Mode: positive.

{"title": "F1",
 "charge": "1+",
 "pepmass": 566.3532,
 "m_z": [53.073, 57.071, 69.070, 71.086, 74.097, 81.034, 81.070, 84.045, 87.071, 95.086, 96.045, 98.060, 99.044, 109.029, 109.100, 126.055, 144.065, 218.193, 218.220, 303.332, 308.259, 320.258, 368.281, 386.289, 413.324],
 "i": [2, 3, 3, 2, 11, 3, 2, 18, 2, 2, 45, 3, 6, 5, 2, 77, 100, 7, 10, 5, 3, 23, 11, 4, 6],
 "ann": ["", "", "", "", "C4H12N+", "", "", "C4H6NO+", "", "", "C5H6NO+", "", "C5H7O2+", "C6H5O2+", "", "C6H8NO2+", "C6H10NO3+", "", "", "", "", "", "C21H38NO4+", "", ""]}
Result: C27H52NO11+; most likely C27H51NO11 as [M+H]+. No structure assigned. Likely class: Organooxygen compounds. RT 264 s.

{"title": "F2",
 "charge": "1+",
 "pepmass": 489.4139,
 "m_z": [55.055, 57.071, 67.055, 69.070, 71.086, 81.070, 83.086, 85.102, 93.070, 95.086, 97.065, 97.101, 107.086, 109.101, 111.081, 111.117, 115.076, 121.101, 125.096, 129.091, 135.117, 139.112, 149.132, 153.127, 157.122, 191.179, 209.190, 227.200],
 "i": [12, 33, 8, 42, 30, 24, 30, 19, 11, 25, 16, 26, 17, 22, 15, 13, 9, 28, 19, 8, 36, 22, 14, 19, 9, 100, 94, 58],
 "ann": ["C4H7+", "C4H9+", "C5H7+", "C5H9+", "C5H11+", "C6H9+", "C6H11+", "C6H13+", "C7H9+", "C7H11+", "C6H9O+", "C7H13+", "C8H11+", "C8H13+", "C7H11O+", "C8H15+", "C6H11O2+", "C9H13+", "C8H13O+", "C7H13O2+", "C10H15+", "C9H15O+", "C11H17+", "C10H17O+", "C9H17O2+", "C14H23+", "C14H25O+", "C14H27O2+"]}
Result: Ion formula C28H57O6+; adduct and structure open. Likely class: Fatty Acyls. RT 282 s.

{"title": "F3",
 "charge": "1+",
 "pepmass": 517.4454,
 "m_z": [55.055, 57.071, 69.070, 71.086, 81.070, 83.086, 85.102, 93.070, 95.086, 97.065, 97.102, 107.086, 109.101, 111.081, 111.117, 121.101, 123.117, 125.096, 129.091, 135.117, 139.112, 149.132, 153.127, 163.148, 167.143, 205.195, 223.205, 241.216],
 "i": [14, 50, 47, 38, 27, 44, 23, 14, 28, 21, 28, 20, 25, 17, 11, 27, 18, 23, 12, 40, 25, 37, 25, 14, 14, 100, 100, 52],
 "ann": ["C4H7+", "C4H9+", "C5H9+", "C5H11+", "C6H9+", "C6H11+", "C6H13+", "C7H9+", "C7H11+", "C6H9O+", "C7H13+", "C8H11+", "C8H13+", "C7H11O+", "C8H15+", "C9H13+", "C9H15+", "C8H13O+", "C7H13O2+", "C10H15+", "C9H15O+", "C11H17+", "C10H17O+", "C12H19+", "C11H19O+", "C15H25+", "C15H27O+", "C15H29O2+"]}
Result: Ion formula C30H61O6+; adduct and structure open. Likely class: Fatty Acyls. RT 305 s.

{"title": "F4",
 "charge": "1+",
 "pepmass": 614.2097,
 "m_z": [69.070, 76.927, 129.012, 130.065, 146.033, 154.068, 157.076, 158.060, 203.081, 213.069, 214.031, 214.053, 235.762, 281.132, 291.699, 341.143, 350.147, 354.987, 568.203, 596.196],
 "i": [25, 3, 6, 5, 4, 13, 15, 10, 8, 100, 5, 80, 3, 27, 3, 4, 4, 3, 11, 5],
 "ann": ["C5H9+", "", "", "C9H8N+", "", "", "C10H9N2+", "C10H8NO+", "", "", "", "", "", "", "", "", "", "", "C26H29FN8O4S+•", ""]}
Result: Level 4: C27H29F2N9O4S | [M+H]+. RT 309 s.

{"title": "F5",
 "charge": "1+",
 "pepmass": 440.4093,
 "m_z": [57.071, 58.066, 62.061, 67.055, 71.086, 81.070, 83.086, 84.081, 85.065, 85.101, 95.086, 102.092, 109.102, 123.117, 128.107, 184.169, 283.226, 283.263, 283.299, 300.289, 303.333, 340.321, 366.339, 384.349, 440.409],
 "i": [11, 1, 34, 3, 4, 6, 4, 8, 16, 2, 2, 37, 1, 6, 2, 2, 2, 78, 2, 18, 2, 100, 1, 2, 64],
 "ann": ["C4H9+", "", "C2H8NO+", "", "", "C6H9+", "C6H11+", "C5H10N+", "C5H9O+", "", "", "C5H12NO+", "", "C9H15+", "", "", "", "C18H35O2+", "", "", "", "C21H42NO2+", "", "", "precursor"]}
Result: C27H54NO3+; most likely C27H53NO3 as [M+H]+. No structure assigned. Likely class: Fatty Acyls. RT 328 s.
Chance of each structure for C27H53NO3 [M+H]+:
- CCCCCCCCCCCCCCCC(=O)OCCN1C(C)(C)CC(O)CC1(C)C (in silico), p=20%
- something else, p=80%

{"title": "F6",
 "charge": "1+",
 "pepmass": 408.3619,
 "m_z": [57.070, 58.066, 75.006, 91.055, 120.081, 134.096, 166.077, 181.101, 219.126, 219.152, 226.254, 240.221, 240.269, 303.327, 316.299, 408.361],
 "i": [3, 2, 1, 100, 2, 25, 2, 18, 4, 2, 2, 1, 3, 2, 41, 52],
 "ann": ["", "", "", "C7H7+", "", "C9H12N+", "", "C14H13+", "", "", "", "", "", "", "C22H38N+", "precursor"]}
Result: Ion formula C29H46N+; adduct and structure open. RT 335 s.

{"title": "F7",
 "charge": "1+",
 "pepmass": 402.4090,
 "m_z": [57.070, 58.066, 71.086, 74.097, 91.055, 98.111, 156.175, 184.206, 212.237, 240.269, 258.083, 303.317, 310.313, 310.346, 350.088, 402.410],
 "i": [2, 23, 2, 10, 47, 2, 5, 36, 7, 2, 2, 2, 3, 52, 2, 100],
 "ann": ["", "C3H8N+", "", "C4H12N+", "C7H7+", "", "C10H22N+", "C12H26N+", "C14H30N+", "", "", "", "", "C21H44N+", "", "precursor"]}
Result: C28H52N+; most likely C28H52N as [M]+. No structure assigned. RT 337 s.
Chance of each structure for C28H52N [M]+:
- benzyl-didecyl-methylazanium, CCCCCCCCCC[N+](C)(CCCCCCCCCC)Cc1ccccc1, p=44%
- benzyl-dimethyl-nonadecylazanium, CCCCCCCCCCCCCCCCCCC[N+](C)(C)Cc1ccccc1, p=7%
- something else, p=49%

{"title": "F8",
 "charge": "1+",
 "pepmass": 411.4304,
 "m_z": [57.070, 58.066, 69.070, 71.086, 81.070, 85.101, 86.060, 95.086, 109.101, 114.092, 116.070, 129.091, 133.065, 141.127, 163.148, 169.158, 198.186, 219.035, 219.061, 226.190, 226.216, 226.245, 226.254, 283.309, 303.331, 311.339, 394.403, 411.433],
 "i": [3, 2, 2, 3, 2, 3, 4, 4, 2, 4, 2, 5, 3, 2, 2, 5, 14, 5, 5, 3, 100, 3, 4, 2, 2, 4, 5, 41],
 "ann": ["", "", "", "", "", "", "", "", "", "", "", "", "", "", "", "C11H21O+", "C12H24NO+", "", "", "", "C14H28NO+", "", "", "", "", "", "", "precursor"]}
Result: Ion formula C26H55N2O+; adduct and structure open. Likely class: Fatty Acyls. RT 337 s.

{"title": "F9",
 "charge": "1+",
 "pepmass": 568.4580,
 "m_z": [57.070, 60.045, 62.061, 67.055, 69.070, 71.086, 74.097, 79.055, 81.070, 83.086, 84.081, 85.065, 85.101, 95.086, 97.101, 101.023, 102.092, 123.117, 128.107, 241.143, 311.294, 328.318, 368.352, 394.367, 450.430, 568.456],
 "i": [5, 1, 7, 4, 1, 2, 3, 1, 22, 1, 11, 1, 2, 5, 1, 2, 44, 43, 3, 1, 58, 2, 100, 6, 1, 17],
 "ann": ["C4H9+", "", "C2H8NO+", "", "", "", "", "", "C6H9+", "", "C5H10N+", "", "", "C7H11+", "", "", "C5H12NO+", "C9H15+", "", "", "C20H39O2+", "", "C23H46NO2+", "", "", "precursor"]}
Result: C33H62NO6+; most likely C33H61NO6 as [M+H]+. No structure assigned. RT 338 s.
Chance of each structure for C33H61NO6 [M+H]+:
- CCCCCCCCCCCCCCCCCC(=O)OCCN1C(C)(C)CC(OC(=O)CCC(=O)O)CC1(C)C (in silico), p=22%
- something else, p=78%

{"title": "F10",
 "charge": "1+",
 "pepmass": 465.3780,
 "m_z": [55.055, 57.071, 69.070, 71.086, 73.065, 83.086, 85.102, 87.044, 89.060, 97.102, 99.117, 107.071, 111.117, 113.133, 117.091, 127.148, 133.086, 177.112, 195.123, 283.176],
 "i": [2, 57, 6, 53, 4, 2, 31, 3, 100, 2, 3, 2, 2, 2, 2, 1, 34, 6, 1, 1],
 "ann": ["", "C4H9+", "C5H9+", "C5H11+", "C4H9O+", "", "C6H13+", "", "", "", "", "", "", "", "", "", "", "", "", ""]}
Result: Ion formula C25H53O7+; adduct and structure open. Likely class: Organooxygen compounds. RT 343 s.

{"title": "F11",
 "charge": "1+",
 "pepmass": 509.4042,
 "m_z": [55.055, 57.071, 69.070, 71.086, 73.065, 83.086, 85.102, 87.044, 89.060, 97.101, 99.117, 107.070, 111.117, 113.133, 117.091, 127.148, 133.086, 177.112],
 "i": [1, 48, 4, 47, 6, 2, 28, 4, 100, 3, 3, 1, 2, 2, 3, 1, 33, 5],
 "ann": ["", "C4H9+", "C5H9+", "C5H11+", "C4H9O+", "", "C6H13+", "C4H7O2+", "", "", "", "", "", "", "", "", "", ""]}
Result: Ion formula C27H57O8+; adduct and structure open. Likely class: Organooxygen compounds. RT 345 s.

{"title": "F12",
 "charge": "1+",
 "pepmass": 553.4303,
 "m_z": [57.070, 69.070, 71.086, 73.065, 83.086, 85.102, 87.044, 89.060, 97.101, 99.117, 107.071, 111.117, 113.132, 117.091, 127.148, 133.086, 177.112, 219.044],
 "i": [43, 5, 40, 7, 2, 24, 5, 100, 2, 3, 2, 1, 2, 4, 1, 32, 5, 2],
 "ann": ["C4H9+", "C5H9+", "C5H11+", "C4H9O+", "", "C6H13+", "C4H7O2+", "C4H9O2+", "", "", "", "", "", "", "", "C6H13O3+", "C8H17O4+", ""]}
Result: Ion formula C29H61O9+; adduct and structure open. Likely class: Organooxygen compounds. RT 345 s.

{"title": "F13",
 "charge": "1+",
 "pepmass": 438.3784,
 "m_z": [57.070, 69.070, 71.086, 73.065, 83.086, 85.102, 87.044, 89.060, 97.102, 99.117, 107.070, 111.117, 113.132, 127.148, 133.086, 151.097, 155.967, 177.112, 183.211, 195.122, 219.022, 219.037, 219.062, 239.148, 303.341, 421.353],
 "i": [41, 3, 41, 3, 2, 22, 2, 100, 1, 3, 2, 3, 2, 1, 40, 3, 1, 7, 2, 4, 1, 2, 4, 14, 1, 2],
 "ann": ["C4H9+", "", "C5H11+", "", "", "C6H13+", "", "", "", "", "", "", "", "", "", "", "", "", "", "", "", "", "", "C10H23O6+", "", ""]}
Result: C23H52NO6+; most likely C23H48O6 as [M+NH4]+. No structure assigned. Likely class: Organooxygen compounds. RT 347 s.
Chance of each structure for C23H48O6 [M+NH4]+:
- 2-[2-[2-[2-(2-tridecoxyethoxy)ethoxy]ethoxy]ethoxy]ethanol, CCCCCCCCCCCCCOCCOCCOCCOCCOCCO, p=30%
- something else, p=70%

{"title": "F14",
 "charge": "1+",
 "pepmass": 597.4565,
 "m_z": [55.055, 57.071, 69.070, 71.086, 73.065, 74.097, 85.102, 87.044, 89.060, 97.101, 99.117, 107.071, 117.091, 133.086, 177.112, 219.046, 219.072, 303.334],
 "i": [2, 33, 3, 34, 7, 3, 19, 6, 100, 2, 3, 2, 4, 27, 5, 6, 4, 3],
 "ann": ["", "C4H9+", "", "C5H11+", "C4H9O+", "", "C6H13+", "C4H7O2+", "C4H9O2+", "", "", "", "", "C6H13O3+", "C8H17O4+", "", "", ""]}
Result: Ion formula C31H65O10+; adduct and structure open. Likely class: Organooxygen compounds. RT 349 s.

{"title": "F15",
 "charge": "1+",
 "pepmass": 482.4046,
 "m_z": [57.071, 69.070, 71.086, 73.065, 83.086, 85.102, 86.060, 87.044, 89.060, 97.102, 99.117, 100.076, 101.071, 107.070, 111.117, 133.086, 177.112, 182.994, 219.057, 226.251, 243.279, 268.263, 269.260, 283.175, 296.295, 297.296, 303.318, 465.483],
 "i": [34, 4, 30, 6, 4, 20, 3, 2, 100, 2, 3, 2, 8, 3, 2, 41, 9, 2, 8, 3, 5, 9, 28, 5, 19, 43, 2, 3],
 "ann": ["C4H9+", "C5H9+", "C5H11+", "C4H9O+", "", "C6H13+", "", "", "", "", "", "", "", "", "", "", "", "", "", "", "", "", "", "C12H27O7+", "", "", "", ""]}
Result: C25H56NO7+; most likely C25H52O7 as [M+NH4]+. No structure assigned. Likely class: Organooxygen compounds. RT 350 s.
Chance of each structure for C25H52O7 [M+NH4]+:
- CCCCCCCCCCCCCOCCOCCOCCOCCOCCOCCO, p=48%
- something else, p=52%

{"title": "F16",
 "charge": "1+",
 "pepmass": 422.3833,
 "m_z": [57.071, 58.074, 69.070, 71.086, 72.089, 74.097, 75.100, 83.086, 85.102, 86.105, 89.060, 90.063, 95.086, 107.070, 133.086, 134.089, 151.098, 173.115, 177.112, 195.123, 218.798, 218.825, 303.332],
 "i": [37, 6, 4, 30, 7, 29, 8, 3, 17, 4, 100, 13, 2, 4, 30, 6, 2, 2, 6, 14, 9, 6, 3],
 "ann": ["C4H9+", "", "", "C5H11+", "", "", "", "", "C6H13+", "", "", "", "", "C4H11O3+", "", "", "", "", "", "C8H19O5+", "", "", ""]}
Result: Ion formula C23H52NO5+; adduct and structure open. Likely class: Organooxygen compounds. RT 353 s.

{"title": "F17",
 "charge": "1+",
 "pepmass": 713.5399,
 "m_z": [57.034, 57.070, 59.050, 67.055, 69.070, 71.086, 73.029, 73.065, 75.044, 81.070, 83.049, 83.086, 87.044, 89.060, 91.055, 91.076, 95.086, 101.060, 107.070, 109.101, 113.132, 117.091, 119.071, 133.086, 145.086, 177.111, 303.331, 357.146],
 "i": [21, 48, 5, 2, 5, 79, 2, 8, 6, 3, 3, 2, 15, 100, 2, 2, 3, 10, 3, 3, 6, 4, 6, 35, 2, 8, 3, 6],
 "ann": ["C3H5O+", "C4H9+", "C3H7O+", "", "C5H9+", "C5H11+", "", "C4H9O+", "C3H7O2+", "", "", "", "C4H7O2+", "C4H9O2+", "", "", "", "C5H9O2+", "", "", "C8H17+", "C6H13O2+", "C5H11O3+", "C6H13O3+", "", "C8H17O4+", "", ""]}
Result: Ion formula C37H77O12+; adduct and structure open. RT 357 s.

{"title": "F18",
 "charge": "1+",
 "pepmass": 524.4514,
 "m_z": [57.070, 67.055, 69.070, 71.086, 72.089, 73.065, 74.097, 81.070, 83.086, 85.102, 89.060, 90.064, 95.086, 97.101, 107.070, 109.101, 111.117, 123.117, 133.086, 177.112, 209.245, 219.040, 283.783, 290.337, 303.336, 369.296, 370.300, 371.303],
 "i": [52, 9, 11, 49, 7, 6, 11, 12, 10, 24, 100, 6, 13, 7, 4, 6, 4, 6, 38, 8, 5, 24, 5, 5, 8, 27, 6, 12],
 "ann": ["C4H9+", "C5H7+", "C5H9+", "C5H11+", "", "C4H9O+", "", "C6H9+", "C6H11+", "C6H13+", "", "", "C7H11+", "C7H13+", "", "C8H13+", "C8H15+", "C9H15+", "", "", "", "", "", "", "", "", "", ""]}
Result: C28H62NO7+; most likely C28H58O7 as [M+NH4]+. No structure assigned. RT 358 s.
Chance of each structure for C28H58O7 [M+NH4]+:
- CCCCCCCCCCCCCCCCOCCOCCOCCOCCOCCOCCO, p=60%
- something else, p=40%

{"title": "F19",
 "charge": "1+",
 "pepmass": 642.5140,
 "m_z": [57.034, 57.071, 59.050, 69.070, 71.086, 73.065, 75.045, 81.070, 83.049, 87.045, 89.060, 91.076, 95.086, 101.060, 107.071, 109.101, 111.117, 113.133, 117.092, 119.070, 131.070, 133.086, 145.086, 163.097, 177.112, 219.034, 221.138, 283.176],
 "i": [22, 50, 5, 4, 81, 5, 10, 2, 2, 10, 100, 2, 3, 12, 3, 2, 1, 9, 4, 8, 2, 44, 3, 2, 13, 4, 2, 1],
 "ann": ["C3H5O+", "C4H9+", "C3H7O+", "", "C5H11+", "C4H9O+", "C3H7O2+", "", "", "C4H7O2+", "C4H9O2+", "", "", "C5H9O2+", "", "", "", "C8H17+", "C6H13O2+", "C5H11O3+", "", "C6H13O3+", "", "", "C8H17O4+", "", "", ""]}
Result: C33H72NO10+; most likely C33H68O10 as [M+NH4]+. No structure assigned. Likely class: Organooxygen compounds. RT 359 s.
Chance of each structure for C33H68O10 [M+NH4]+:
- CCCCCCCCCCCCCCCOCCOCCOCCOCCOCCOCCOCCOCCOCCO, p=30%
- something else, p=70%

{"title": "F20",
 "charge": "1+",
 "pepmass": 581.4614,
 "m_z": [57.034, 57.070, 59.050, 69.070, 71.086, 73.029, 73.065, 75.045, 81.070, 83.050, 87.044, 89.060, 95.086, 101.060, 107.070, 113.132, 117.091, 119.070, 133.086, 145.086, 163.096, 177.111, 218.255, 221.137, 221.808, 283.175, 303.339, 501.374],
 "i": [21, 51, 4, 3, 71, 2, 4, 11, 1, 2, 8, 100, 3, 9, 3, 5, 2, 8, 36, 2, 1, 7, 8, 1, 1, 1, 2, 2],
 "ann": ["C3H5O+", "C4H9+", "C3H7O+", "", "C5H11+", "", "C4H9O+", "C3H7O2+", "", "", "C4H7O2+", "", "", "C5H9O2+", "", "C8H17+", "", "C5H11O3+", "", "", "", "", "", "", "", "", "", ""]}
Result: Ion formula C31H65O9+; adduct and structure open. Likely class: Organooxygen compounds. RT 361 s.

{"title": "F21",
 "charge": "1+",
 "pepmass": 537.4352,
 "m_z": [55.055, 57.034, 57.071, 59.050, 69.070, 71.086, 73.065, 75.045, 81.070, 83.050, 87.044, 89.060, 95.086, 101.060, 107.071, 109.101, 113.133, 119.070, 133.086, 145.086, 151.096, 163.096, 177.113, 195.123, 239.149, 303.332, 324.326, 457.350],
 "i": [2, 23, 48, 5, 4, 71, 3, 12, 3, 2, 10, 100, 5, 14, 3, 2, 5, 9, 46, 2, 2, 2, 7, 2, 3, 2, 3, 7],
 "ann": ["", "C3H5O+", "C4H9+", "C3H7O+", "C5H9+", "C5H11+", "", "C3H7O2+", "", "", "C4H7O2+", "", "C7H11+", "C5H9O2+", "", "", "C8H17+", "C5H11O3+", "", "", "", "", "", "", "", "", "", ""]}
Result: C29H61O8+; most likely C29H60O8 as [M+H]+. No structure assigned. Likely class: Organooxygen compounds. RT 362 s.
Chance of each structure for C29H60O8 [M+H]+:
- CCCCCCCCCCCCCCCOCCOCCOCCOCCOCCOCCOCCO, p=47%
- CC(C)CCCC(C)CCCC(C)CCOCCOCCOCCOCCOCCOCCOCCO, p=4%
- something else, p=49%

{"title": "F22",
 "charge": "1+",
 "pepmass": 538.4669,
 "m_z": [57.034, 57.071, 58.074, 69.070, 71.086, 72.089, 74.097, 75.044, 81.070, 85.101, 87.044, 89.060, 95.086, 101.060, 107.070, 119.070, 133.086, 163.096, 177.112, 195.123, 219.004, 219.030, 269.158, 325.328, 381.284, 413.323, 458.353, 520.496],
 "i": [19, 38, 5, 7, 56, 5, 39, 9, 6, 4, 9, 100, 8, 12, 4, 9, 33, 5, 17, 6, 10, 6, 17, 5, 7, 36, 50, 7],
 "ann": ["C3H5O+", "C4H9+", "", "C5H9+", "C5H11+", "", "", "C3H7O2+", "C6H9+", "C6H13+", "C4H7O2+", "", "C7H11+", "C5H9O2+", "C4H11O3+", "C5H11O3+", "", "C7H15O4+", "", "C8H19O5+", "", "", "", "", "", "", "", ""]}
Result: Ion formula C29H64NO7+; adduct and structure open. RT 364 s.

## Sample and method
Organism: Streptomyces sp.
Instrument: Q Exactive HF
Method: high mass range acquisition
Data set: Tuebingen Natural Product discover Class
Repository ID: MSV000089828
